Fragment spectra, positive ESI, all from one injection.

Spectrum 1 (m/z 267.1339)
(120.081; 1.000) = C8H10N+
(249.121; 0.700) = C13H17N2O3+ (H2O lost)
(232.094; 0.251) = C13H14NO3+ (H2O + NH3 lost)
(71.085; 0.208) = C5H11+
(219.906; 0.189)
(130.052; 0.181)
(141.126; 0.159) = C9H17O+
(212.949; 0.154)
(83.085; 0.117) = C6H11+
(103.051; 0.109) = C3H7N2O2+
(95.087; 0.042) = C7H11+
Assignment: Level 4: C13H18N2O4 | [M+H]+. RT = 0.8 min

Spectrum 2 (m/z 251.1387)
(105.070; 1.000) = C8H9+
(251.138; 0.994) = precursor
(234.111; 0.765) = C13H16NO3+ (NH3 lost)
(122.097; 0.510) = C8H12N+
(205.144; 0.099)
(205.127; 0.091)
(84.039; 0.077)
(105.091; 0.075) = C5H13O2+
(179.030; 0.067)
(233.096; 0.046)
(102.053; 0.045)
Assignment: Likely formula C13H18N2O3 ([M+H]+, ion C13H19N2O3+). Class: Carboxylic acids and derivatives. RT = 1.7 min.
Structure candidates for C13H18N2O3 [M+H]+, most likely first: 2-amino-5-oxo-5-(2-phenylethylamino)pentanoic acid, NC(CCC(=O)NCCc1ccccc1)C(=O)O (in silico) (0.23) | something else (0.77)

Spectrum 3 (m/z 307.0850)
(209.116; 1.000) = C12H17O3+ (H2O4S lost)
(227.129; 0.682) = C12H19O4+ (SO3 lost)
(149.095; 0.335) = C10H13O+
(191.109; 0.275) = C9H19O2S+
(121.064; 0.147) = C8H9O+
(131.081; 0.126)
(121.100; 0.118) = C9H13+
(149.013; 0.075)
(261.084; 0.071)
(165.092; 0.064) = C10H13O2+
(129.052; 0.063)
(132.089; 0.063)
(147.080; 0.062) = C10H11O+
(282.946; 0.059)
(131.102; 0.058)
(307.089; 0.055)
(117.067; 0.054)
(167.077; 0.048)
Assignment: Likely formula C12H18O7S ([M+H]+, ion C12H19O7S+). RT = 2.0 min.
Structure candidates for C12H18O7S [M+H]+, most likely first: Sulfo jasmonate, O=C(O)CC1CCC(=O)C1CC=CCCOS(=O)(=O)O (0.24) | CC(C=CCC1C(=O)CCC1CC(=O)O)OS(=O)(=O)O (0.04) | something else (0.72)

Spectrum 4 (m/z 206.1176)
(206.118; 1.000) = precursor
(105.069; 0.315) = C8H9+
(122.096; 0.293) = C8H12N+ (C4H4O2 lost)
(188.107; 0.253) = C12H14NO+ (H2O lost)
(103.056; 0.024)
(182.978; 0.023)
(85.029; 0.016) = C4H5O2+
(195.070; 0.013)
Assignment: Likely formula C12H15NO2 ([M+H]+, ion C12H16NO2+). RT = 2.8 min.
Structure candidates for C12H15NO2 [M+H]+, most likely first: 4-oxo-N-(2-phenylethyl)butanamide, O=CCCC(=O)NCCc1ccccc1 (0.47) | something else (0.53)

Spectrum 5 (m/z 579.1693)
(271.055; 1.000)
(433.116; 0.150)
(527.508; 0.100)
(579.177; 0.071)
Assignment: Ion formula C27H31O14+; adduct and structure open. Class: Flavonoids. RT = 2.9 min.
Structure candidates for C27H30O14 [M+H]+, most likely first: Rhoifolin, CC1OC(OC2C(Oc3cc(O)c4c(=O)cc(-c5ccc(O)cc5)oc4c3)OC(CO)C(O)C2O)C(O)C(O)C1O (0.30) | Isorhoifolin, CC1OC(OCC2OC(Oc3cc(O)c4c(=O)cc(-c5ccc(O)cc5)oc4c3)C(O)C(O)C2O)C(O)C(O)C1O (0.03) | O=c1cc(-c2ccc(OC3OC(CO)C(O)C(O)C3O)cc2)oc2cc(OC3CC(O)C(O)C(CO)O3)cc(O)c12 (0.03) | something else (0.64)

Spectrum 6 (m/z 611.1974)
(303.085; 1.000) = C16H15O6+
(465.132; 0.193)
(85.028; 0.176) = C4H5O2+
(449.138; 0.157)
(195.026; 0.152)
(431.139; 0.140) = C15H27O14+
(304.079; 0.130)
(303.138; 0.104) = C21H19O2+
(413.119; 0.099) = C22H21O8+
(129.056; 0.096) = C6H9O3+
(177.050; 0.073)
(263.047; 0.072)
(71.049; 0.068) = C4H7O+
(245.052; 0.063)
(153.034; 0.060)
(145.043; 0.046)
(413.883; 0.045)
(178.060; 0.044)
Assignment: [M+H]+ of C28H34O15: Hesperidin, COc1ccc(C2CC(=O)c3c(O)cc(OC4OC(COC5OC(C)C(O)C(O)C5O)C(O)C(O)C4O)cc3O2)cc1O, or an isomer much like it. RT = 3.0 min.
Structure candidates for C28H34O15 [M+H]+, most likely first: Hesperidin, COc1ccc(C2CC(=O)c3c(O)cc(OC4OC(COC5OC(C)C(O)C(O)C5O)C(O)C(O)C4O)cc3O2)cc1O (0.48) | Neohesperidin, COc1ccc(C2CC(=O)c3c(O)cc(OC4OC(CO)C(O)C(O)C4OC4OC(C)C(O)C(O)C4O)cc3O2)cc1O (0.06) | Clematin, COc1cc(C2CC(=O)c3c(O)cc(OC4OC(COC5OC(C)C(O)C(O)C5O)C(O)C(O)C4O)cc3O2)ccc1O (0.05) | something else (0.41)

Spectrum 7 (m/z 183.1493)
(156.139; 1.000) = C9H18NO+ (HCN lost)
(183.149; 0.646) = precursor
(72.081; 0.455) = C4H10N+
Assignment: Likely formula C10H18N2O ([M+H]+, ion C10H19N2O+). RT = 3.2 min

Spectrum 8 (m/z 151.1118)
(109.065; 1.000) = C7H9O+ (C3H6 lost)
(151.112; 0.609) = precursor
(123.080; 0.223) = C8H11O+ (C2H4 lost)
(123.116; 0.057) = C9H15+ (CO lost)
Assignment: Ion formula C10H15O+; adduct and structure open. RT = 3.7 min

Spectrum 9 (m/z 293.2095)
(275.202; 1.000) = C18H27O2+ (H2O lost)
(293.206; 0.175)
(119.084; 0.143) = C9H11+
(95.087; 0.119) = C7H11+
(151.112; 0.117) = C10H15O+
(181.124; 0.112)
(91.054; 0.107) = C7H7+
(135.078; 0.105)
(271.098; 0.101)
(109.101; 0.099) = C8H13+
(209.151; 0.097) = C13H21O2+ (C5H8O lost)
(79.056; 0.094)
(133.101; 0.090) = C10H13+
(239.182; 0.088)
(147.117; 0.083) = C11H15+
(175.144; 0.083)
(125.095; 0.078) = C8H13O+
(195.134; 0.078)
Assignment: Ion formula C18H29O3+; adduct and structure open. RT = 3.9 min

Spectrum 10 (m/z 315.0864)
(163.039; 1.000) = C9H7O3+
(315.088; 0.190) = precursor
(205.048; 0.108) = C11H9O4+
(161.059; 0.101) = C10H9O2+
(123.045; 0.052) = C7H7O2+
Assignment: Likely formula C17H14O6 ([M+H]+, ion C17H15O6+). RT = 3.9 min.
Structure candidates for C17H14O6 [M+H]+, most likely first: 3,4-Dihydroxycinnamoyl-(Z)-2-(3,4-dihydroxyphenyl)ethenol, O=C(C=Cc1ccc(O)c(O)c1)OC=Cc1ccc(O)c(O)c1 (0.07) | salvianolic acid F, O=C(O)C=Cc1ccc(O)c(O)c1C=Cc1ccc(O)c(O)c1 (0.04) | something else (0.89)

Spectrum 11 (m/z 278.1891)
(278.192; 1.000) = precursor
(233.132; 0.219) = C18H17+ (C2H7N lost)
(191.085; 0.132) = C15H11+ (C5H13N lost)
(91.053; 0.082) = C7H7+
(105.069; 0.071) = C8H9+
(204.094; 0.066)
(203.082; 0.050)
(205.104; 0.043)
(218.113; 0.035)
(178.076; 0.035)
(202.080; 0.026)
(117.068; 0.024) = C9H9+
(128.062; 0.023)
(179.080; 0.017)
(155.084; 0.015) = C12H11+
(173.225; 0.015)
(192.091; 0.014)
(167.082; 0.013)
Assignment: Ion formula C20H24N+; adduct and structure open. Class: Dibenzocycloheptenes. RT = 4.0 min

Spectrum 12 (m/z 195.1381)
(195.137; 1.000) = precursor
(149.132; 0.646) = C11H17+ (CH2O2 lost)
(133.101; 0.557) = C10H13+ (C2H6O2 lost)
(95.085; 0.517) = C7H11+
(81.071; 0.484)
(93.068; 0.352) = C7H9+
(159.118; 0.293) = C12H15+ (2 H2O lost)
(83.089; 0.242)
(107.084; 0.194) = C8H11+ (C4H8O2 lost)
(121.101; 0.157) = C9H13+ (C3H6O2 lost)
(135.115; 0.146) = C10H15+ (C2H4O2 lost)
(83.048; 0.130) = C5H7O+
(91.054; 0.124) = C7H7+
(123.117; 0.109) = C9H15+ (C3H4O2 lost)
(141.914; 0.096)
(177.122; 0.089)
(184.087; 0.087)
(99.080; 0.086) = C6H11O+ (C6H8O lost)
Assignment: Ion formula C12H19O2+; adduct and structure open. RT = 4.1 min.
Structure candidates for C12H18O2 [M+H]+, most likely first: dodeca-2,10-dienedial, O=CC=CCCCCCCC=CC=O (0.06) | 1-oxacyclotrideca-4,11-dien-2-one, O=C1CC=CCCCCCC=CCO1 (0.05) | something else (0.89)

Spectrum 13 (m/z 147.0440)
(147.043; 1.000) = precursor
(119.050; 0.317) = C8H7O+ (CO lost)
(91.055; 0.126) = C7H7+ (C2O2 lost)
(122.960; 0.014)
Assignment: Ion formula C9H7O2+; adduct and structure open. RT = 4.4 min

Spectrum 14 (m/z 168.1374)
(168.136; 1.000) = precursor
(109.100; 0.244) = C8H13+ (C2H5NO lost)
(119.085; 0.181) = C9H11+ (CH7NO lost)
(151.161; 0.139)
(151.132; 0.131)
(136.111; 0.120) = C9H14N+ (CH4O lost)
(150.129; 0.103) = C10H16N+ (H2O lost)
(102.091; 0.096) = C5H12NO+ (C5H6 lost)
Assignment: Ion formula C10H18NO+; adduct and structure open. RT = 4.7 min.
Structure candidates for C10H17NO [M+H]+, most likely first: (NE)-N-[(2E)-3,7-dimethylocta-2,6-dienylidene]hydroxylamine, CC(C)=CCCC(C)=CC=NO (0.10) | 1-hydroxy-2,2,5,5-tetramethyl-3,4-dimethylidenepyrrolidine, C=C1C(=C)C(C)(C)N(O)C1(C)C (0.04) | something else (0.86)

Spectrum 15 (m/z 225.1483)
(225.149; 1.000) = precursor
(151.112; 0.973) = C10H15O+ (C3H6O2 lost)
(147.116; 0.626) = C11H15+ (C2H6O3 lost)
(133.101; 0.617) = C10H13+ (C3H8O3 lost)
(207.136; 0.448) = C13H19O2+ (H2O lost)
(193.121; 0.276) = C12H17O2+ (CH4O lost)
(175.111; 0.248) = C12H15O+ (CH6O2 lost)
(105.069; 0.149) = C8H9+
(93.071; 0.117)
(169.087; 0.108) = C9H13O3+ (C4H8 lost)
(165.123; 0.089)
(91.051; 0.061)
(109.065; 0.061) = C7H9O+
(107.085; 0.047) = C8H11+
(119.084; 0.042) = C9H11+
(147.143; 0.039)
Assignment: Likely formula C13H20O3 ([M+H]+, ion C13H21O3+). RT = 4.7 min.
Structure candidates for C13H20O3 [M+H]+, most likely first: Methyl jasmonate, CCC=CCC1C(=O)CCC1CC(=O)OC (0.43) | something else (0.57)

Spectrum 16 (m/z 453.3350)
(453.332; 1.000) = precursor
(407.332; 0.611) = C29H43O+ (CH2O2 lost)
(201.163; 0.298) = C15H21+
(219.173; 0.250) = C15H23O+
(187.149; 0.154) = C14H19+
(119.083; 0.100)
(241.199; 0.092)
(191.144; 0.085) = C13H19O+
(215.179; 0.080) = C16H23+
(163.147; 0.080) = C12H19+
(189.163; 0.078) = C14H21+
(435.324; 0.063) = C30H43O2+ (H2O lost)
(203.141; 0.061) = C14H19O+
(267.219; 0.057)
(233.188; 0.057) = C16H25O+
(173.131; 0.053) = C13H17+
(175.151; 0.053)
(301.215; 0.050) = C20H29O2+
Assignment: Ion formula C30H45O3+; adduct and structure open. RT = 4.9 min

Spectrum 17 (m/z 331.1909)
(285.184; 1.000) = C19H25O2+ (CH2O2 lost)
(331.190; 0.903) = precursor
(215.107; 0.323) = C14H15O2+
(267.174; 0.273) = C19H23O+ (CH2O2 + H2O lost)
(303.196; 0.156) = C19H27O3+ (CO lost)
(243.137; 0.150) = C16H19O2+ (C4H8O2 lost)
(225.127; 0.112) = C16H17O+
(191.105; 0.093) = C12H15O2+
(229.122; 0.071) = C15H17O2+
(313.182; 0.064) = C20H25O3+ (H2O lost)
(197.096; 0.061) = C14H13O+
(173.058; 0.054) = C11H9O2+
(289.142; 0.052) = C17H21O4+ (C3H6 lost)
(205.121; 0.048) = C13H17O2+
Assignment: Putatively carnosol (C20H26O4, [M+H]+): CC(C)c1cc2c(c(O)c1O)C13CCCC(C)(C)C1CC2OC3=O. (Lipids and lipid-like molecules / Prenol lipids). RT = 5.4 min

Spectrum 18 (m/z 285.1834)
(285.185; 1.000) = precursor
(267.174; 0.449) = C19H23O+ (H2O lost)
(215.105; 0.273) = C14H15O2+ (C5H10 lost)
(225.128; 0.224) = C16H17O+ (C3H8O lost)
(173.062; 0.170)
(197.094; 0.159) = C14H13O+ (C5H12O lost)
(243.136; 0.136) = C16H19O2+ (C3H6 lost)
(191.107; 0.109) = C12H15O2+ (C7H10 lost)
(200.079; 0.088)
(183.075; 0.076)
(165.070; 0.063)
(181.102; 0.060) = C14H13+
(242.148; 0.057)
(209.096; 0.044)
(239.172; 0.042)
(206.951; 0.040)
(81.907; 0.040)
(243.179; 0.040)
Assignment: Ion formula C19H25O2+; adduct and structure open. Possibly formed in the source. RT = 5.4 min

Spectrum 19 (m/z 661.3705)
(331.190; 1.000) = C20H27O4+
(285.183; 0.478) = C19H25O2+
(267.173; 0.294) = C19H23O+
(215.106; 0.172) = C14H15O2+
(225.132; 0.067) = C9H21O6+
(303.194; 0.063) = C19H27O3+
(239.138; 0.055)
(205.120; 0.052) = C13H17O2+
(197.098; 0.050)
(289.123; 0.048) = C20H17O2+
(191.112; 0.045)
(211.113; 0.045)
(191.097; 0.044)
Assignment: Ion formula C40H53O8+; adduct and structure open. RT = 5.4 min

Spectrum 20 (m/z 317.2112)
(317.210; 1.000) = precursor
(299.200; 0.651) = C20H27O2+ (H2O lost)
(215.106; 0.500) = C14H15O2+
(287.200; 0.310) = C19H27O2+ (CH2O lost)
(191.106; 0.299) = C12H15O2+
(217.123; 0.210) = C14H17O2+
(281.189; 0.205) = C20H25O+ (2 H2O lost)
(205.123; 0.185) = C13H17O2+
(243.137; 0.130) = C16H19O2+ (C4H10O lost)
(197.096; 0.089)
(203.105; 0.082) = C13H15O2+
(257.157; 0.076)
(229.121; 0.073) = C15H17O2+ (C5H12O lost)
(109.101; 0.063) = C8H13+
(200.082; 0.060)
(95.084; 0.058) = C7H11+
(285.184; 0.055) = C19H25O2+ (CH4O lost)
(239.142; 0.055) = C17H19O+ (C3H10O2 lost)
Assignment: Best ion formula, uncertain: C20H29O3+. RT = 5.8 min

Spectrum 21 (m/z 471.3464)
(407.333; 1.000) = C29H43O+ (CH2O2 + H2O lost)
(471.349; 0.818) = precursor
(205.157; 0.481) = C14H21O+
(177.163; 0.477) = C13H21+
(425.348; 0.444)
(453.330; 0.304)
(109.102; 0.243) = C8H13+
(247.191; 0.213) = C13H27O4+
(435.339; 0.207)
(95.085; 0.199) = C7H11+
(203.186; 0.185)
(201.156; 0.183)
(247.165; 0.182)
(151.151; 0.164)
(331.260; 0.150) = C22H35O2+
(245.187; 0.130) = C17H25O+
(257.167; 0.124)
(221.033; 0.112)
Assignment: Ion formula C30H47O4+; adduct and structure open. RT = 5.8 min

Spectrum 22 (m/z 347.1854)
(347.187; 1.000) = precursor
(301.180; 0.682) = C19H25O3+ (CH2O2 lost)
(231.101; 0.186) = C14H15O3+
(283.167; 0.151) = C19H23O2+ (CH2O2 + H2O lost)
(241.124; 0.106) = C16H17O2+
(255.174; 0.089) = C18H23O+ (C2H4O4 lost)
(259.132; 0.086) = C16H19O3+ (C4H8O2 lost)
(207.102; 0.077) = C12H15O3+
(319.188; 0.047) = C19H27O4+ (CO lost)
(305.140; 0.046) = C17H21O5+ (C3H6 lost)
(203.072; 0.035) = C12H11O3+
(258.126; 0.035)
(219.099; 0.032) = C13H15O3+
(221.111; 0.032)
(213.124; 0.031)
(233.123; 0.030)
(213.101; 0.028)
Assignment: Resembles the [M+H]+ spectrum of carnosol (CC(C)c1cc2c(c(O)c1O)C13CCCC(C)(C)C1CC2OC3=O, m/z 331.1904); the precursor differs by +O. 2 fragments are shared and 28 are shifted. Ion C20H27O5+, neutral C20H26O5. Likely change: an extra oxygen (hydroxylated or oxidized form). The link is tentative. RT = 5.8 min

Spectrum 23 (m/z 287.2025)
(287.201; 1.000) = precursor
(191.107; 0.839) = C12H15O2+ (C7H12 lost)
(205.123; 0.705) = C13H17O2+ (C6H10 lost)
(217.122; 0.582) = C14H17O2+ (C5H10 lost)
(245.154; 0.552) = C16H21O2+ (C3H6 lost)
(175.075; 0.226) = C11H11O2+
(163.075; 0.200) = C10H11O2+
(149.060; 0.168) = C9H9O2+
(231.138; 0.109) = C15H19O2+ (C4H8 lost)
(165.093; 0.092)
(203.106; 0.072) = C13H15O2+ (C6H12 lost)
(189.089; 0.071) = C12H13O2+ (C7H14 lost)
(171.081; 0.068) = C12H11O+
(214.132; 0.053)
(157.064; 0.052) = C11H9O+
(227.142; 0.051) = C16H19O+ (C3H8O lost)
(269.189; 0.050) = C19H25O+ (H2O lost)
(185.094; 0.042) = C13H13O+
Assignment: Ion formula C19H27O2+; adduct and structure open. Class: Prenol lipids. Possibly formed in the source. RT = 5.9 min

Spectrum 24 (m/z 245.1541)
(245.152; 1.000) = precursor
(149.059; 0.604) = C9H9O2+ (C7H12 lost)
(175.075; 0.497) = C11H11O2+ (C5H10 lost)
(189.089; 0.217) = C12H13O2+ (C4H8 lost)
(163.077; 0.162)
(227.142; 0.113) = C16H19O+ (H2O lost)
(159.091; 0.090)
(85.101; 0.082) = C6H13+
(171.079; 0.082) = C12H11O+ (C4H10O lost)
(203.115; 0.073)
(204.110; 0.073)
(161.058; 0.072) = C10H9O2+ (C6H12 lost)
(157.064; 0.068) = C11H9O+ (C5H12O lost)
(204.082; 0.065)
(131.052; 0.055)
(133.067; 0.051)
(143.051; 0.048)
Assignment: Ion formula C16H21O2+; adduct and structure open. Possibly formed in the source. RT = 5.9 min

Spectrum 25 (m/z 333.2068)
(287.201; 1.000) = C19H27O2+ (CH2O2 lost)
(245.154; 0.413) = C16H21O2+ (C4H8O2 lost)
(191.107; 0.110) = C12H15O2+
(163.076; 0.100) = C10H11O2+
(175.076; 0.087) = C11H11O2+
(205.121; 0.080) = C13H17O2+
(149.059; 0.071) = C9H9O2+
(217.122; 0.055) = C14H17O2+
(287.240; 0.055)
(189.091; 0.048)
Assignment: [M+H]+, C20H28O4, CC(C)c1cc2c(c(O)c1O)C1(C(=O)O)CCCC(C)(C)C1CC2, Carnosic acid [level 2]. Compound class: Lipids and lipid-like molecules / Prenol lipids. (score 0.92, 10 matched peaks). RT = 6.0 min

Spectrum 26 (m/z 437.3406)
(437.339; 1.000) = precursor
(201.165; 0.798) = C15H21+
(203.178; 0.726) = C15H23+
(215.176; 0.200)
(253.195; 0.180) = C19H25+
(189.165; 0.159)
(204.183; 0.148)
(175.146; 0.146)
(177.162; 0.134) = C13H21+
(109.101; 0.133) = C8H13+
(261.184; 0.116) = C17H25O2+
(158.821; 0.108)
(123.117; 0.105) = C9H15+
(249.187; 0.103)
(191.180; 0.102) = C14H23+
(217.121; 0.100) = C14H17O2+
(159.124; 0.097)
(243.211; 0.087) = C18H27+
Assignment: Ion formula C30H45O2+; adduct and structure open. Class: Prenol lipids. RT = 6.0 min

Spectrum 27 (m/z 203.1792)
(203.178; 1.000) = precursor
(95.086; 0.164) = C7H11+
(119.084; 0.125) = C9H11+ (C6H12 lost)
(147.116; 0.114) = C11H15+ (C4H8 lost)
(161.133; 0.100) = C12H17+ (C3H6 lost)
(175.146; 0.088) = C13H19+ (C2H4 lost)
(109.104; 0.069)
(105.072; 0.038)
(107.084; 0.036) = C8H11+ (C7H12 lost)
(133.098; 0.029)
(121.102; 0.022) = C9H13+ (C6H10 lost)
(111.114; 0.020)
(121.056; 0.020)
(70.914; 0.020)
(93.075; 0.020)
(91.053; 0.017) = C7H7+
(135.094; 0.015)
(123.110; 0.015)
Assignment: Ion formula C15H23+; adduct and structure open. RT = 6.2 min

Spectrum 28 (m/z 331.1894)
(285.185; 1.000) = C19H25O2+ (CH2O2 lost)
(331.187; 0.944) = precursor
(215.106; 0.468) = C14H15O2+
(267.172; 0.370) = C19H23O+ (CH2O2 + H2O lost)
(243.135; 0.277) = C16H19O2+ (C4H8O2 lost)
(303.194; 0.219) = C19H27O3+ (CO lost)
(197.095; 0.120) = C14H13O+
(229.121; 0.100) = C15H17O2+
(191.107; 0.098) = C12H15O2+
(200.082; 0.093)
(181.086; 0.092)
(173.060; 0.081) = C11H9O2+
(261.159; 0.063)
(285.232; 0.062)
(261.106; 0.060)
(205.118; 0.059)
(187.078; 0.058)
(275.146; 0.053)
Assignment: C20H26O4, [M+H]+: carnosol or an isomer (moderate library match). CC(C)c1cc2c(c(O)c1O)C13CCCC(C)(C)C1CC2OC3=O. Compound class: Lipids and lipid-like molecules > Prenol lipids. RT = 6.3 min

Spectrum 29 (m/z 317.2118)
(317.211; 1.000) = precursor
(299.200; 0.342) = C20H27O2+ (H2O lost)
(275.165; 0.230) = C17H23O3+ (C3H6 lost)
(95.086; 0.186) = C7H11+
(243.138; 0.139) = C16H19O2+ (C4H10O lost)
(191.106; 0.128) = C12H15O2+
(205.119; 0.113)
(201.091; 0.106) = C13H13O2+
(257.151; 0.101) = C17H21O2+ (C3H8O lost)
(215.106; 0.090) = C14H15O2+
(109.101; 0.055) = C8H13+
(217.121; 0.049) = C14H17O2+
(281.191; 0.045) = C20H25O+ (2 H2O lost)
(157.064; 0.042) = C11H9O+
(191.148; 0.039)
(99.080; 0.038) = C6H11O+
(193.080; 0.038)
(221.109; 0.038)
Assignment: Ion formula C20H29O3+; adduct and structure open. RT = 6.5 min

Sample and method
Species: Rosmarinus officinalis
MS platform: Maxis II qTOF
Setting: plant zone 5
Method: Maxis II qTOF
Material: flower
Title: Rosmarinus officinalis - Rosemary plant - 3D molecular cartography
